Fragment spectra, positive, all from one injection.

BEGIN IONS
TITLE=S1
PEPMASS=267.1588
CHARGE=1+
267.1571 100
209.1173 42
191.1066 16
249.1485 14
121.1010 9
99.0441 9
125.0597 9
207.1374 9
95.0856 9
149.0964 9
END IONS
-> No confident match or formula. RT 253 s.

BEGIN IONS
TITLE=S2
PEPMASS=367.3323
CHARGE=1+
183.1857 100 C11H23N2+
367.3322 86 precursor
349.3217 58 C22H41N2O+ loss of H2O
166.1591 11 C11H20N+
184.1696 8 C11H22NO+
149.1326 5 C11H17+
83.0858 3
93.0699 3
81.0701 2
107.0856 2
END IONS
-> Ion formula C22H43N2O2+; adduct and structure open. Likely class: Lactams. Estimated probability 0.98. RT 302 s.

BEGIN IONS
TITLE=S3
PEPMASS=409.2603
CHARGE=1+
409.2613 100 precursor
125.0963 29 C8H13O+
81.0700 20 C6H9+
95.0855 15 C7H11+
97.1013 14 C7H13+
107.0854 14 C8H11+
119.0855 13 C9H11+
105.0700 12 C8H9+
93.0698 12 C7H9+
145.1008 11 C11H13+
END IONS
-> Ion C24H33N4O2+; neutral C24H32N4O2, RDBE 11; structure open. RT 288 s.

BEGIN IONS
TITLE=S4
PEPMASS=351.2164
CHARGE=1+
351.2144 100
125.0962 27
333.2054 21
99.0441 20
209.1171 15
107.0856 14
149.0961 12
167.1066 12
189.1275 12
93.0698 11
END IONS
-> Unassigned. RT 246 s.

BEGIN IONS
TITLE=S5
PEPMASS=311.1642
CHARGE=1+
135.0440 100 C8H7O2+
161.0962 48 C11H13O+
311.1653 8 precursor
81.0700 8 C6H9+
93.0699 8 C7H9+
95.0856 8 C7H11+
149.0956 6 C10H13O+
109.1008 6 C8H13+
121.1008 6 C9H13+
159.1171 5 C12H15+
END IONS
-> Ion formula C20H23O3+; adduct and structure open. Likely class: Linear 1,3-diarylpropanoids. Estimated probability 1.00. RT 362 s.

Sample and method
Study organism: Homo sapiens
Acquired on: Q Exactive
Study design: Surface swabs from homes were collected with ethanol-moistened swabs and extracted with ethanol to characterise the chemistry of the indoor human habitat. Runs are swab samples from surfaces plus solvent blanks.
Setting: house
Material: surface swab
Extract: ethanol
Study: Homechem LCMS data
Tags: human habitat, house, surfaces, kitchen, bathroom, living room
